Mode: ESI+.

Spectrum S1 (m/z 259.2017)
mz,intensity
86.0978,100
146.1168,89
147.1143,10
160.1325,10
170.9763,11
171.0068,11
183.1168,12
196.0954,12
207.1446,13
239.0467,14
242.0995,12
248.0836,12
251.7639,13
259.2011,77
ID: C13H27N2O3+; most likely C13H26N2O3 as [M+H]+. No structure assigned. Likely class: Carboxylic acids and derivatives. Retention 2.7 min.
Fragment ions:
  86.0978 C5H12N+ (loss of C8H15NO3)
  146.1168 C7H16NO2+ (loss of C6H11NO)
  147.1143 C6H15N2O2+ (loss of C7H12O)
  160.1325 C8H18NO2+ (loss of C5H9NO)
  259.2011 precursor
Ranked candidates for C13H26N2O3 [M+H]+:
  CCC(C)C(NC(=O)C(N)CC(C)C)C(=O)OC (in silico), p=0.05
  Leu-leu-ome, COC(=O)C(CC(C)C)NC(=O)C(N)CC(C)C, p=0.05
  not listed, p=0.90

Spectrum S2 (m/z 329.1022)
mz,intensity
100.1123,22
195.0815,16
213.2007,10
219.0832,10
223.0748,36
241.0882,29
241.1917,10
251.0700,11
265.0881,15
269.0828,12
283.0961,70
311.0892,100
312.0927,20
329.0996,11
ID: The ion is C18H17O6+. Retention 2.7 min.
Fragment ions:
  195.0815 C14H11O+ (loss of C4H6O5)
  223.0748 C15H11O2+ (loss of C3H6O4)
  241.0882 C15H13O3+ (loss of C3H4O3)
  251.0700 C16H11O3+ (loss of C2H6O3)
  265.0881 C17H13O3+ (loss of CH2O2 + H2O)
  269.0828 C16H13O4+ (loss of C2H4O2)
  283.0961 C17H15O4+ (loss of CH2O2)
  311.0892 C18H15O5+ (loss of H2O)
  329.0996 precursor

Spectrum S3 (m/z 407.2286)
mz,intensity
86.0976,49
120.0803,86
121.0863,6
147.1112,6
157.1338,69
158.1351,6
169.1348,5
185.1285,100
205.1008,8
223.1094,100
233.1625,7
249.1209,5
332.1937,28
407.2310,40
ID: C20H31N4O5+; most likely C20H30N4O5 as [M+H]+. No structure assigned. Retention 2.8 min.
Fragment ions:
  86.0976 C5H12N+
  120.0803 C8H10N+
  157.1338 C8H17N2O+
  169.1348 C9H17N2O+
  185.1285 C9H17N2O2+
  205.1008 C16H13+
  223.1094 C11H15N2O3+ (loss of C9H16N2O2)
  249.1209 C8H17N4O5+ (loss of C12H14)
  407.2310 precursor
Ranked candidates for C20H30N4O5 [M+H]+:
  CC(C)CC(NC(=O)C(C)N)C(=O)NC(Cc1ccccc1)C(=O)NCC(=O)O (in silico), p=0.15
  CCC(C)C(NC(=O)C(C)N)C(=O)NC(Cc1ccccc1)C(=O)NCC(=O)O (in silico), p=0.05
  not listed, p=0.80

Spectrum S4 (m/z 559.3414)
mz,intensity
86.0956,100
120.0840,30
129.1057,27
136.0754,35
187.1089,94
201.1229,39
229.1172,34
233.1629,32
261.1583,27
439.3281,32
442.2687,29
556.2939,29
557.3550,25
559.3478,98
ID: Not annotated. Retention 2.8 min.

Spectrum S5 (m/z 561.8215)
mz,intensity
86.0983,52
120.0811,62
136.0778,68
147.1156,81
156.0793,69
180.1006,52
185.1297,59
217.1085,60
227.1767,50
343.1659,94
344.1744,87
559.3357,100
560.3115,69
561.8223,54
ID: No confident match or formula. Retention 3.2 min.

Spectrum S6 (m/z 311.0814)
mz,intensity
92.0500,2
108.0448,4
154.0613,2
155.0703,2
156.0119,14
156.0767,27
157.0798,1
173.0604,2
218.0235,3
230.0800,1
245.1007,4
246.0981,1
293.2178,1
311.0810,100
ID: [M+H]+, C12H14N4O4S, COc1cc(NS(=O)(=O)c2ccc(N)cc2)nc(OC)n1, Sulfadimethoxine [level 2] The spectrum does not separate it from Sulfadoxine (COc1ncnc(NS(=O)(=O)c2ccc(N)cc2)c1OC). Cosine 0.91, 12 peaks. Retention 3.2 min.
Fragment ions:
  92.0500 C6H6N+
  108.0448 C6H6NO+
  154.0613 C6H8N3O2+ (loss of C6H7NO2S)
  155.0703 C8H11O3+ (loss of C4H4N4OS)
  156.0119 C6H6NO2S+ (loss of C6H9N3O2)
  156.0767 C6H10N3O2+ (loss of C6H5NO2S)
  218.0235 C6H8N3O4S+ (loss of C6H7N)
  311.0810 precursor

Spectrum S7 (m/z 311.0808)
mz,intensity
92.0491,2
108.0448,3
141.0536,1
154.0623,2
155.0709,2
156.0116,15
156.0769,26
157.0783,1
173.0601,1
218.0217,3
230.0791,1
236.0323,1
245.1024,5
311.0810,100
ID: [M+H]+ of Sulfadimethoxine (C12H14N4O4S); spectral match. c1c(NS(=O)(=O)c2ccc(N)cc2)nc(OC)nc1OC Alternative with the same formula: Sulfadoxine (COc1ncnc(NS(=O)(=O)c2ccc(N)cc2)c1OC). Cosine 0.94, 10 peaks. Retention 3.3 min.
Fragment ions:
  92.0491 C6H6N+
  108.0448 C6H6NO+
  154.0623 C6H8N3O2+ (loss of C6H7NO2S)
  155.0709 C8H11O3+ (loss of C4H4N4OS)
  156.0116 C6H6NO2S+ (loss of C6H9N3O2)
  156.0769 C6H10N3O2+ (loss of C6H5NO2S)
  245.1024 C12H13N4O2+ (loss of H2O2S)
  311.0810 precursor

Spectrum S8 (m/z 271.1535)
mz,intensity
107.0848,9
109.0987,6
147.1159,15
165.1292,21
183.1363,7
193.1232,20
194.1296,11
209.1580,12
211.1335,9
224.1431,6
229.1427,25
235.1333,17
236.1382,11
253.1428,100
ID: C14H23O5+; most likely C14H22O5 as [M+H]+. No structure assigned. Retention 3.5 min.
Fragment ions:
  107.0848 C8H11+ (loss of C6H12O5)
  147.1159 C11H15+ (loss of C3H8O5)
  193.1232 C12H17O2+ (loss of C2H6O3)
  211.1335 C12H19O3+ (loss of C2H4O2)
  229.1427 C12H21O4+ (loss of C2H2O)
  235.1333 C14H19O3+ (loss of 2 H2O)
  253.1428 C14H21O4+ (loss of H2O)

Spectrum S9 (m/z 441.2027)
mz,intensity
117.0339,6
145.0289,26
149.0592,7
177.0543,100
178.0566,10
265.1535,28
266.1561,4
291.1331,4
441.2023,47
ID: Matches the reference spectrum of Diferuloyl putrescine. Formula C24H28N2O6, ion [M+H]+, structure COc1cc(C=CC(=O)NCCCCNC(=O)C=Cc2ccc(O)c(OC)c2)ccc1O. Retention 3.6 min.
Fragment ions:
  117.0339 C8H5O+
  145.0289 C9H5O2+
  149.0592 C9H9O2+ (*C=Cc1ccc(O)c(OC)c1)
  177.0543 C10H9O3+ feruloyl acylium
  265.1535 C14H21N2O3+ (*NCCCCNC(=O)C=Cc1ccc(O)c(OC)c1)
  441.2023 precursor

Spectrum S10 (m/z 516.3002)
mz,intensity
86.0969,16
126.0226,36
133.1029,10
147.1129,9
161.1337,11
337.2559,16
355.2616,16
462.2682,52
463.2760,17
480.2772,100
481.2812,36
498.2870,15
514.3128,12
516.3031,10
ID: [M+H]+ of C26H45NO7S: taurohyocholic acid, CC(CCC(=O)NCCS(=O)(=O)O)C1CCC2C3C(O)C(O)C4CC(O)CCC4(C)C3CCC12C, or an isomer much like it. Likely class: Steroids and steroid derivatives. Retention 3.6 min.
Fragment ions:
  86.0969 C5H12N+
  126.0226 C2H8NO3S+
  161.1337 C12H17+
  337.2559 C21H37OS+ (loss of C5H9NO6)
  355.2616 C24H35O2+ (loss of C2H11NO5S)
  462.2682 C26H40NO4S+ (loss of 3 H2O)
  480.2772 C26H42NO5S+ (loss of 2 H2O)
  498.2870 C26H44NO6S+ (loss of H2O)
  516.3031 precursor
Ranked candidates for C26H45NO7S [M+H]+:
  taurohyocholic acid, CC(CCC(=O)NCCS(=O)(=O)O)C1CCC2C3C(O)C(O)C4CC(O)CCC4(C)C3CCC12C, p=0.28
  CC(CCC(=O)NCCS(=O)(=O)O)C1CCC2C3CC(O)C4CC(O)CCC4(C)C3CC(O)C12C, p=0.07
  CC(CCC(=O)NCCS(=O)(=O)O)C1CCC2C3(O)CCC4CC(O)CCC4(C)C3CC(O)C12C, p=0.05
  not listed, p=0.60

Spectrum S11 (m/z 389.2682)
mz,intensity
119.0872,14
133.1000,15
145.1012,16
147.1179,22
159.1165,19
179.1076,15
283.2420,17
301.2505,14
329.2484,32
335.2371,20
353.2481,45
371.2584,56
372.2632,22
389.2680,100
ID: The ion is C24H37O4+. Retention 3.6 min.
Fragment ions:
  133.1000 C10H13+
  145.1012 C11H13+
  147.1179 C11H15+
  159.1165 C12H15+
  179.1076 C11H15O2+
  283.2420 C21H31+ (loss of C3H6O4)
  301.2505 C21H33O+ (loss of C3H4O3)
  329.2484 C22H33O2+ (loss of C2H4O2)
  335.2371 C24H31O+ (loss of 3 H2O)
  353.2481 C24H33O2+ (loss of 2 H2O)
  371.2584 C24H35O3+ (loss of H2O)
  389.2680 precursor
Ranked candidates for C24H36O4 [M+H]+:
  3,12-Diketocholanic acid, CC(CCC(=O)O)C1CCC2C3CCC4CC(=O)CCC4(C)C3CC(=O)C12C, p=0.13
  CC(C=CC(=O)O)C1CCC2C3C(=O)CC4CC(O)CCC4(C)C3CCC12C, p=0.04
  not listed, p=0.83

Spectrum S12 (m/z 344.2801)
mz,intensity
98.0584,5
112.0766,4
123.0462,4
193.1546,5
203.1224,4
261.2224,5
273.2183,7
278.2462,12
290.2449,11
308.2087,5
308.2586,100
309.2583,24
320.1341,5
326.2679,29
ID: The ion is C19H38NO4+. Retention 3.7 min.
Fragment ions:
  112.0766 C6H10NO+
  261.2224 C18H29O+ (loss of CH9NO3)
  278.2462 C18H32NO+ (loss of CH6O3)
  308.2586 C19H34NO2+ (loss of 2 H2O)
  326.2679 C19H36NO3+ (loss of H2O)

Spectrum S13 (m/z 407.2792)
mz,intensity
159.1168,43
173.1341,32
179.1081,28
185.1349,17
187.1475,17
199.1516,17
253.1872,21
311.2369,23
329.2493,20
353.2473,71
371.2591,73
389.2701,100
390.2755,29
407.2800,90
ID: Precursor ion composition C24H39O5+; no structure assigned. Retention 3.7 min.
Fragment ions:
  159.1168 C12H15+
  173.1341 C13H17+
  179.1081 C11H15O2+
  187.1475 C14H19+
  311.2369 C22H31O+ (loss of C2H8O4)
  329.2493 C22H33O2+ (loss of C2H6O3)
  353.2473 C24H33O2+ (loss of 3 H2O)
  371.2591 C24H35O3+ (loss of 2 H2O)
  389.2701 C24H37O4+ (loss of H2O)
  407.2800 precursor

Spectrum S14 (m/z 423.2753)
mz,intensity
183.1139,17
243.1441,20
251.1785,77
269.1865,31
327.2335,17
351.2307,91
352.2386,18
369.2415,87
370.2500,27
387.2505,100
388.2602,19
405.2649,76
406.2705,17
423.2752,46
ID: The ion is C24H39O6+. Retention 3.8 min.
Fragment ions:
  327.2335 C22H31O2+ (loss of C2H8O4)
  351.2307 C24H31O2+ (loss of H8O4)
  369.2415 C24H33O3+ (loss of 3 H2O)
  387.2505 C24H35O4+ (loss of 2 H2O)
  405.2649 C24H37O5+ (loss of H2O)
  423.2752 precursor

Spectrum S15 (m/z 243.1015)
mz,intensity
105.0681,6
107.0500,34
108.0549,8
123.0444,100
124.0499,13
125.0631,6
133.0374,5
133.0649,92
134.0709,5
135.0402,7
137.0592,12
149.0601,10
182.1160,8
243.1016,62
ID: Equol, C15H14O3, [M+H]+, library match (level 2). SMILES Oc1ccc(C2COc3cc(O)ccc3C2)cc1. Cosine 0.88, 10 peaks. Retention 4.0 min.
Fragment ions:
  107.0500 C7H7O+ hydroxybenzyl
  123.0444 C7H7O2+ (loss of C8H8O)
  133.0649 C9H9O+ (loss of C6H6O2)
  137.0592 C8H9O2+ (loss of C7H6O)
  149.0601 C9H9O2+ (*C1COc2cc(O)ccc2C1)
  243.1016 precursor

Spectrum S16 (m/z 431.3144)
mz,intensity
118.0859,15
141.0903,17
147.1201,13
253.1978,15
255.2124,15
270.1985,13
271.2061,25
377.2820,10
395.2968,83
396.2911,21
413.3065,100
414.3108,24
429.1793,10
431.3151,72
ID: The ion is C27H43O4+. Retention 4.1 min.
Fragment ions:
  141.0903 C8H13O2+
  255.2124 C19H27+ (loss of C8H16O4)
  271.2061 C19H27O+ (loss of C8H16O3)
  377.2820 C27H37O+ (loss of 3 H2O)
  395.2968 C27H39O2+ (loss of 2 H2O)
  413.3065 C27H41O3+ (loss of H2O)
  431.3151 precursor

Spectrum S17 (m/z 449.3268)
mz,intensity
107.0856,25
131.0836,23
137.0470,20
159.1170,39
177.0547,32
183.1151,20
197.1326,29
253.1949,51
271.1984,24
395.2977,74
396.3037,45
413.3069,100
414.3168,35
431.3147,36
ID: The ion is C27H45O5+. Retention 4.1 min.
Fragment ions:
  107.0856 C8H11+
  159.1170 C12H15+
  177.0547 C10H9O3+
  197.1326 C15H17+
  395.2977 C27H39O2+ (loss of 3 H2O)
  413.3069 C27H41O3+ (loss of 2 H2O)
  431.3147 C27H43O4+ (loss of H2O)

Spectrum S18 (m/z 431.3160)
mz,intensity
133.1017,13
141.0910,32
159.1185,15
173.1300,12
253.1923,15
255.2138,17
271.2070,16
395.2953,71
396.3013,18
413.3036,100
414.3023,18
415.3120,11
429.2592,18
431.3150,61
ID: The ion is C27H43O4+. Retention 4.2 min.
Fragment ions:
  133.1017 C10H13+
  141.0910 C8H13O2+
  271.2070 C19H27O+ (loss of C8H16O3)
  395.2953 C27H39O2+ (loss of 2 H2O)
  413.3036 C27H41O3+ (loss of H2O)
  431.3150 precursor

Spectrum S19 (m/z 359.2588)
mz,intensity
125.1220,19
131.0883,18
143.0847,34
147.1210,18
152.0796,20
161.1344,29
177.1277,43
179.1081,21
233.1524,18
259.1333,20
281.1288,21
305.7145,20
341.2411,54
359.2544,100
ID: Unassigned. Retention 4.2 min.

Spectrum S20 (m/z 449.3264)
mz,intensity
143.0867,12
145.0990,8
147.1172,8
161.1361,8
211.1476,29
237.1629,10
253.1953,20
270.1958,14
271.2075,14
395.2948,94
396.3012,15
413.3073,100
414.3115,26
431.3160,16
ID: The ion is C27H45O5+. Retention 4.2 min.
Fragment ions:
  143.0867 C11H11+
  147.1172 C11H15+
  211.1476 C16H19+
  237.1629 C18H21+
  271.2075 C19H27O+ (loss of C8H18O4)
  395.2948 C27H39O2+ (loss of 3 H2O)
  413.3073 C27H41O3+ (loss of 2 H2O)
  431.3160 C27H43O4+ (loss of H2O)

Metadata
Sample origin: Mus musculus
Acquired on: Bruker impact HD (Q-TOF)
Preparation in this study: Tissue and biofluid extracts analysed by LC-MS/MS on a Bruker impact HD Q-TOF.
Treatment: poly(I:C) (maternal immune stimulation)
Time: embryonic day 17.5
Data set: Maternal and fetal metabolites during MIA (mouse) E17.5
Keywords: Microbiome, pregnancy, fetomaternal
